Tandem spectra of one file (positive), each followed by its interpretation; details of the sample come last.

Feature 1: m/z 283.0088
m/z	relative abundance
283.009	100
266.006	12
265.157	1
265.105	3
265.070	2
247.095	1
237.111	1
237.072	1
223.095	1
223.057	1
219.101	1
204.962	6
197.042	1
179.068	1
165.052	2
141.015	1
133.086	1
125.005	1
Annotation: Ion C12H11O4S2+, likely [M+H]+ of C12H10O4S2; structure open. Class: Benzene and substituted derivatives. Estimated probability 0.92. Eluted at 185 s.
Annotated peaks: 283.009: precursor | 266.006: C12H10O3S2+• | 204.962: C6H5O4S2+ | 125.005: C6H5OS+

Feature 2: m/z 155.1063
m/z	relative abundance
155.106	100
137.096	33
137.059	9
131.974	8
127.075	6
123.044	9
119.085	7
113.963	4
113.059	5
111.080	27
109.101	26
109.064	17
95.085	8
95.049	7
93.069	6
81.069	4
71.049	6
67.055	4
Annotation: The ion is C9H15O2+. Estimated probability 1.00. Eluted at 224 s.
Annotated peaks: 155.106: precursor | 137.096: C9H13O+ | 127.075: C7H11O2+ | 119.085: C9H11+ | 113.059: C6H9O2+ | 111.080: C7H11O+ | 109.101: C8H13+ | 109.064: C7H9O+ | 95.085: C7H11+ | 95.049: C6H7O+ | 93.069: C7H9+ | 81.069: C6H9+ | 71.049: C4H7O+ | 67.055: C5H7+

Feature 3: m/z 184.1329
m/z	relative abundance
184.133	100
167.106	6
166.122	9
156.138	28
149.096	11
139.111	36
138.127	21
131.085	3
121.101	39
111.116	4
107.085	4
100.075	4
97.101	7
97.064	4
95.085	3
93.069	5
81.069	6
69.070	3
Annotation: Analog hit: Sebacic acid | O=C(O)CCCCCCCCC(=O)O | [M+H-H2O]+ | delta -0.9840 | +HN -O. Ion formula C10H18NO2+. Probably O replaced by NH (such as acid to amide); the site is not known. The link is tentative. Eluted at 257 s.
Annotated peaks: 184.133: precursor | 167.106: C10H15O2+ | 166.122: C10H16NO+ | 156.138: C9H18NO+ | 149.096: C10H13O+ | 139.111: C9H15O+ | 138.127: C9H16N+ | 131.085: C10H11+ | 121.101: C9H13+ | 111.116: C8H15+ | 107.085: C8H11+ | 97.101: C7H13+ | 97.064: C6H9O+ | 95.085: C7H11+ | 93.069: C7H9+ | 81.069: C6H9+ | 69.070: C5H9+

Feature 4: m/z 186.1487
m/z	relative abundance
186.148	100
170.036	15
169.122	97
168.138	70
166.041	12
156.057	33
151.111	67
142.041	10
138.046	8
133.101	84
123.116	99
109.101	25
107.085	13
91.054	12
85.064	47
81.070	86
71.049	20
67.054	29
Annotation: The ion is C10H20NO2+. Estimated probability 1.00. Eluted at 283 s.
Annotated peaks: 186.148: precursor | 169.122: C10H17O2+ | 168.138: C10H18NO+ | 151.111: C10H15O+ | 133.101: C10H13+ | 123.116: C9H15+ | 109.101: C8H13+ | 107.085: C8H11+ | 91.054: C7H7+ | 85.064: C5H9O+ | 81.070: C6H9+ | 71.049: C4H7O+ | 67.054: C5H7+

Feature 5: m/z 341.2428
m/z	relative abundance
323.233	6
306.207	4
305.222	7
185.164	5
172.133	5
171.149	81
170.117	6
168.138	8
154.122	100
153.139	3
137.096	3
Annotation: Ion C18H33N2O4+, likely [M+H]+ of C18H32N2O4; structure open. Estimated probability 0.86. Eluted at 291 s.
Annotated peaks: 305.222: C18H29N2O2+ | 185.164: C10H21N2O+ | 172.133: C9H18NO2+ | 171.149: C9H19N2O+ | 170.117: C9H16NO2+ | 168.138: C10H18NO+ | 154.122: C9H16NO+

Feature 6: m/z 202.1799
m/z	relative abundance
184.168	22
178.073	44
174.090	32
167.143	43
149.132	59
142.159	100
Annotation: The ion is C11H24NO2+. Estimated probability 0.99. Eluted at 312 s.
Annotated peaks: 184.168: C11H22NO+ | 167.143: C11H19O+ | 149.132: C11H17+ | 142.159: C9H20N+

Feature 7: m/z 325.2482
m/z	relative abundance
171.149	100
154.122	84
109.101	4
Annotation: Ion C18H33N2O3+, likely [M+H]+ of C18H32N2O3; structure open. Estimated probability 0.80. Eluted at 313 s.
Annotated peaks: 171.149: C9H19N2O+ | 154.122: C9H16NO+ | 109.101: C8H13+

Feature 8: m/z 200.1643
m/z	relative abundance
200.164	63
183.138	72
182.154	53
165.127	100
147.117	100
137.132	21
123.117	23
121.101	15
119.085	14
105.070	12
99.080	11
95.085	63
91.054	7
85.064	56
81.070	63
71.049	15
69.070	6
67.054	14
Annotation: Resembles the [M+H]+ spectrum of a known compound (CCCC(C)CC(CN)CC(=O)O, m/z 188.1645); the precursor differs by +C. Formula C11H21NO2, [M+H]+. The formula is firmer than the structure. Eluted at 332 s.
Annotated peaks: 200.164: precursor | 183.138: C11H19O2+ | 182.154: C11H20NO+ | 165.127: C11H17O+ | 147.117: C11H15+ | 137.132: C10H17+ | 123.117: C9H15+ | 121.101: C9H13+ | 119.085: C9H11+ | 105.070: C8H9+ | 99.080: C6H11O+ | 95.085: C7H11+ | 91.054: C7H7+ | 85.064: C5H9O+ | 81.070: C6H9+ | 71.049: C4H7O+ | 69.070: C5H9+ | 67.054: C5H7+

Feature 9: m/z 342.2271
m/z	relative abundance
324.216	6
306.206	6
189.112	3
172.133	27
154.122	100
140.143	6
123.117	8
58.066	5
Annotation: Ion C18H32NO5+, likely [M+H]+ of C18H31NO5; structure open. Estimated probability 0.96. Eluted at 333 s.
Annotated peaks: 324.216: C18H30NO4+ | 306.206: C18H28NO3+ | 172.133: C9H18NO2+ | 154.122: C9H16NO+ | 140.143: C9H18N+ | 123.117: C9H15+ | 58.066: C3H8N+
Candidates for C18H31NO5 [M+H]+, with the chance of each: O=C(O)CCCCCCCC(=O)NCC1(CC(=O)O)CCCCC1 (in silico), p=12% | other, p=88%

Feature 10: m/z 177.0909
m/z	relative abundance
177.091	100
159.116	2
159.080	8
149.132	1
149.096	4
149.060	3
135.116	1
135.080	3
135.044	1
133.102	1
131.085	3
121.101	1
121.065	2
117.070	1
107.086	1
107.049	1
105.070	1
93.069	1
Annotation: The ion is C11H13O2+. Estimated probability 1.00. Eluted at 333 s.
Annotated peaks: 177.091: precursor | 159.080: C11H11O+ | 149.096: C10H13O+ | 149.060: C9H9O2+ | 135.080: C9H11O+ | 135.044: C8H7O2+ | 131.085: C10H11+ | 121.101: C9H13+ | 121.065: C8H9O+ | 117.070: C9H9+ | 107.086: C8H11+ | 107.049: C7H7O+ | 105.070: C8H9+ | 93.069: C7H9+

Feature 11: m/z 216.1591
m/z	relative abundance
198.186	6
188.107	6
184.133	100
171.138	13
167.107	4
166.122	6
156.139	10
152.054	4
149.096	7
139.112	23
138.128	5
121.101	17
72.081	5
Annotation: Ion C11H22NO3+, likely [M+H]+ of C11H21NO3; structure open. Class: Fatty Acyls. Estimated probability 0.96. Eluted at 342 s.
Annotated peaks: 184.133: C10H18NO2+ | 171.138: C10H19O2+ | 166.122: C10H16NO+ | 156.139: C9H18NO+ | 149.096: C10H13O+ | 139.112: C9H15O+ | 138.128: C9H16N+ | 121.101: C9H13+ | 72.081: C4H10N+

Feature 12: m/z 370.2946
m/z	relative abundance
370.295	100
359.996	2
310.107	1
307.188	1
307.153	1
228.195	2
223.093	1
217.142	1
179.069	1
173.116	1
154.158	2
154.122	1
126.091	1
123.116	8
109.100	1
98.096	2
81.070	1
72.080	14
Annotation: The ion is C21H40NO4+. Estimated probability 0.99. Eluted at 404 s.
Annotated peaks: 370.295: precursor | 228.195: C13H26NO2+ | 217.142: C11H21O4+ | 179.069: C10H11O3+ | 173.116: C9H17O3+ | 154.158: C10H20N+ | 154.122: C9H16NO+ | 126.091: C7H12NO+ | 123.116: C9H15+ | 109.100: C8H13+ | 98.096: C6H12N+ | 81.070: C6H9+ | 72.080: C4H10N+

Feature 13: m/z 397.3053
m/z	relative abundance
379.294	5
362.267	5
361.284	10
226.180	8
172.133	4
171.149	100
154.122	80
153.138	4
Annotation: Ion C22H41N2O4+, likely [M+H]+ of C22H40N2O4; structure open. Estimated probability 0.85. Eluted at 410 s.
Annotated peaks: 379.294: C22H39N2O3+ | 361.284: C22H37N2O2+ | 226.180: C13H24NO2+ | 171.149: C9H19N2O+ | 154.122: C9H16NO+ | 153.138: C9H17N2+
Candidates for C22H40N2O4 [M+H]+, with the chance of each: NC(=O)CC1(CNC(=O)CCCCCCCCCCCC(=O)O)CCCCC1 (in silico), p=11% | other, p=89%

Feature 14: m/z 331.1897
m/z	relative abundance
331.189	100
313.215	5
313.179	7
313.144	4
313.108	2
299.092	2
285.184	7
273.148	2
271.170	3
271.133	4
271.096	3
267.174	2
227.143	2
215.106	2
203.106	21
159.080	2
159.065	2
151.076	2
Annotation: The ion is C20H27O4+. Estimated probability 0.99. Eluted at 425 s.
Annotated peaks: 331.189: precursor | 313.179: C20H25O3+ | 285.184: C19H25O2+ | 273.148: C17H21O3+ | 267.174: C19H23O+ | 227.143: C16H19O+ | 215.106: C14H15O2+ | 203.106: C13H15O2+ | 159.080: C11H11O+ | 159.065: C7H11O4+ | 151.076: C9H11O2+

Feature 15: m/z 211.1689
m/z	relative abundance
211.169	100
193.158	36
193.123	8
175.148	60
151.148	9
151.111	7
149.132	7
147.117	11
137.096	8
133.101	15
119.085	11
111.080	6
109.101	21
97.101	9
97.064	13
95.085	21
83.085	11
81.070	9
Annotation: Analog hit: 12-Hydroxy lauric acid | O=C(O)CCCCCCCCCCCO | [M+H-H2O]+ | delta +12.0000 | +C. That gives C13H23O2+. The formula is firmer than the structure. Eluted at 431 s.
Annotated peaks: 211.169: precursor | 193.158: C13H21O+ | 175.148: C13H19+ | 151.148: C11H19+ | 151.111: C10H15O+ | 149.132: C11H17+ | 147.117: C11H15+ | 137.096: C9H13O+ | 133.101: C10H13+ | 111.080: C7H11O+ | 109.101: C8H13+ | 97.101: C7H13+ | 97.064: C6H9O+ | 95.085: C7H11+ | 83.085: C6H11+ | 81.070: C6H9+

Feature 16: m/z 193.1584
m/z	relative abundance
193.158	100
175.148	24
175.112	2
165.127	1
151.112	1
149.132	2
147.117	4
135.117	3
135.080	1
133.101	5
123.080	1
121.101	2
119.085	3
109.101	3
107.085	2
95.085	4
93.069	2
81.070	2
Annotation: The ion is C13H21O+. Estimated probability 1.00. Possibly an in-source product of scan 15. Eluted at 433 s.
Annotated peaks: 193.158: precursor | 175.148: C13H19+ | 165.127: C11H17O+ | 151.112: C10H15O+ | 149.132: C11H17+ | 147.117: C11H15+ | 135.117: C10H15+ | 135.080: C9H11O+ | 133.101: C10H13+ | 123.080: C8H11O+ | 121.101: C9H13+ | 119.085: C9H11+ | 109.101: C8H13+ | 107.085: C8H11+ | 95.085: C7H11+ | 93.069: C7H9+ | 81.070: C6H9+

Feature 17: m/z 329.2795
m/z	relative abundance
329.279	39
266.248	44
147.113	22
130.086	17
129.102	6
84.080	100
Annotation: Level 2: Lauroyl Lysine | C18H36N2O3 | [M+H]+ | CCCCCCCCCCCC(=O)NCCCCC(N)C(=O)O Chain isomers are possible. Eluted at 448 s.
Annotated peaks: 329.279: precursor | 266.248: C17H32NO+ | 147.113: C6H15N2O2+ | 130.086: C6H12NO2+ | 129.102: C6H13N2O+ | 84.080: C5H10N+

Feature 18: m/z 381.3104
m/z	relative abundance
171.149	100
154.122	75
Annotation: Best ion formula, uncertain: C22H41N2O3+. Estimated probability 0.78. Eluted at 451 s.
Annotated peaks: 171.149: C9H19N2O+ | 154.122: C9H16NO+

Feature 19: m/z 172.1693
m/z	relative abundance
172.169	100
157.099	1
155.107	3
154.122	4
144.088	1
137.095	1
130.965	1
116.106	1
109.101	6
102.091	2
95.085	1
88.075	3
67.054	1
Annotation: Ion C10H22NO+, likely [M+H]+ of C10H21NO; structure open. Estimated probability 0.95. Eluted at 476 s.
Annotated peaks: 172.169: precursor | 116.106: C6H14NO+ | 109.101: C8H13+ | 102.091: C5H12NO+ | 95.085: C7H11+ | 88.075: C4H10NO+ | 67.054: C5H7+
Candidates for C10H21NO [M+H]+, with the chance of each: Decanamide, CCCCCCCCCC(N)=O, p=16% | other, p=84%

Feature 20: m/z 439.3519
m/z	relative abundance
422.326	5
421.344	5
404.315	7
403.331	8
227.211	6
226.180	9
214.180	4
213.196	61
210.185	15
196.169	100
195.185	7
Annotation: The ion is C25H47N2O4+. Estimated probability 0.94. Eluted at 476 s.
Annotated peaks: 422.326: C25H44NO4+ | 404.315: C25H42NO3+ | 403.331: C25H43N2O2+ | 227.211: C13H27N2O+ | 226.180: C13H24NO2+ | 213.196: C12H25N2O+ | 210.185: C13H24NO+ | 196.169: C12H22NO+ | 195.185: C12H23N2+

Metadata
Source given for the study: environmental samples
MS platform: LTQ Orbitrap Elite
Study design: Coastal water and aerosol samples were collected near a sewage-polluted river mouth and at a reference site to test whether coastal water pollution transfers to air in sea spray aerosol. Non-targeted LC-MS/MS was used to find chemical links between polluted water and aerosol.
Material: sea spray aerosol on filter
Study: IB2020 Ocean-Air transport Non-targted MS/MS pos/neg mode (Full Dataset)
